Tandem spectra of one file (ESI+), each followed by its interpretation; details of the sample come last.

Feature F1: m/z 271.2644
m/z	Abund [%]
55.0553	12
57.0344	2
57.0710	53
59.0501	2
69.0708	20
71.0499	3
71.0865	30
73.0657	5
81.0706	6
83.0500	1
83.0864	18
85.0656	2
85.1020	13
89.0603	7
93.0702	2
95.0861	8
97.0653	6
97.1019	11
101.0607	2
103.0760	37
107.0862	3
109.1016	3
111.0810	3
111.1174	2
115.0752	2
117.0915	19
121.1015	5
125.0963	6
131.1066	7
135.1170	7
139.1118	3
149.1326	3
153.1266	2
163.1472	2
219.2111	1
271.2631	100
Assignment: C17H35O2+; most likely C17H34O2 as [M+H]+. No structure assigned. Likely class: Fatty Acyls. Confidence 0.99. Retention 28.1 min.
Assigned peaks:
- 271.2631: C17H35O2+ precursor
- 149.1326: C11H17+
- 139.1118: C9H15O+
- 135.1170: C10H15+
- 131.1066: C7H15O2+
- 125.0963: C8H13O+
- 121.1015: C9H13+
- 117.0915: C6H13O2+
- 115.0752: C6H11O2+
- 111.1174: C8H15+
- 111.0810: C7H11O+
- 109.1016: C8H13+
- 107.0862: C8H11+
- 103.0760: C5H11O2+
- 101.0607: C5H9O2+
- 97.1019: C7H13+
- 97.0653: C6H9O+
- 95.0861: C7H11+
- 85.1020: C6H13+
- 83.0864: C6H11+
- 81.0706: C6H9+
- 73.0657: C4H9O+
- 71.0865: C5H11+
- 71.0499: C4H7O+
- 69.0708: C5H9+
- 57.0710: C4H9+
- 55.0553: C4H7+
Structure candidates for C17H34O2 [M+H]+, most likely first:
- Methyl hexadecanoate, CCCCCCCCCCCCCCCC(=O)OC, p=0.38
- other, p=0.62

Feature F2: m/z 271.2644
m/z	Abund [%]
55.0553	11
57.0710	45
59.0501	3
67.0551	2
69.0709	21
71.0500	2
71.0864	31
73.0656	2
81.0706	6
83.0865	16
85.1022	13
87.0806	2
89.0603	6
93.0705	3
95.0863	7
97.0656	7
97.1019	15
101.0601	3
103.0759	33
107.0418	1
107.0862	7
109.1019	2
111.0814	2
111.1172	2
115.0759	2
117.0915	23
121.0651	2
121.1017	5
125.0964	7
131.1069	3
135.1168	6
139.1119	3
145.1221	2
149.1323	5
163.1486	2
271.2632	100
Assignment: C17H35O2+; most likely C17H34O2 as [M+H]+. No structure assigned. Likely class: Fatty Acyls. Confidence 0.99. Retention 28.1 min.
Assigned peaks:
- 271.2632: C17H35O2+ precursor
- 139.1119: C9H15O+
- 135.1168: C10H15+
- 131.1069: C7H15O2+
- 125.0964: C8H13O+
- 121.1017: C9H13+
- 117.0915: C6H13O2+
- 111.1172: C8H15+
- 111.0814: C7H11O+
- 107.0862: C8H11+
- 103.0759: C5H11O2+
- 101.0601: C5H9O2+
- 97.1019: C7H13+
- 97.0656: C6H9O+
- 95.0863: C7H11+
- 93.0705: C7H9+
- 85.1022: C6H13+
- 83.0865: C6H11+
- 81.0706: C6H9+
- 73.0656: C4H9O+
- 71.0864: C5H11+
- 69.0709: C5H9+
- 59.0501: C3H7O+
- 57.0710: C4H9+
- 55.0553: C4H7+
Structure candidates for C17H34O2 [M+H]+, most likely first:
- Methyl hexadecanoate, CCCCCCCCCCCCCCCC(=O)OC, p=0.38
- other, p=0.62

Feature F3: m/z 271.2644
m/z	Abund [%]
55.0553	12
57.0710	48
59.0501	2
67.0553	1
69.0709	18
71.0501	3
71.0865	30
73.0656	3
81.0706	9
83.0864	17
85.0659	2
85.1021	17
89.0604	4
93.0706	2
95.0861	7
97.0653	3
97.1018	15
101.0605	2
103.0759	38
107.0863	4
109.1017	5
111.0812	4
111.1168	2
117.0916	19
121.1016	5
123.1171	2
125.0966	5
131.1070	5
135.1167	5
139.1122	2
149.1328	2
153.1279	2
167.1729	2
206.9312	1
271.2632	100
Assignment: C17H35O2+; most likely C17H34O2 as [M+H]+. No structure assigned. Likely class: Fatty Acyls. Confidence 0.99. Retention 28.1 min.
Assigned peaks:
- 271.2632: C17H35O2+ precursor
- 149.1328: C11H17+
- 139.1122: C9H15O+
- 135.1167: C10H15+
- 131.1070: C7H15O2+
- 125.0966: C8H13O+
- 121.1016: C9H13+
- 117.0916: C6H13O2+
- 111.0812: C7H11O+
- 109.1017: C8H13+
- 107.0863: C8H11+
- 103.0759: C5H11O2+
- 97.1018: C7H13+
- 97.0653: C6H9O+
- 95.0861: C7H11+
- 93.0706: C7H9+
- 85.1021: C6H13+
- 83.0864: C6H11+
- 81.0706: C6H9+
- 73.0656: C4H9O+
- 71.0865: C5H11+
- 71.0501: C4H7O+
- 69.0709: C5H9+
- 59.0501: C3H7O+
- 57.0710: C4H9+
- 55.0553: C4H7+
Structure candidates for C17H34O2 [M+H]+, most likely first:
- Methyl hexadecanoate, CCCCCCCCCCCCCCCC(=O)OC, p=0.38
- other, p=0.62

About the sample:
Organism or sample type: Streptomyces coelicolor
Acquired on: Diones UltiMate 3000
Study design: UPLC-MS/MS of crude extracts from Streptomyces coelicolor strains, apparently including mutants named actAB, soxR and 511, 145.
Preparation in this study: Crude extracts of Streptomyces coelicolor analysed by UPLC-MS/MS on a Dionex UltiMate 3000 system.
Data set: Streptomyces data August 2019
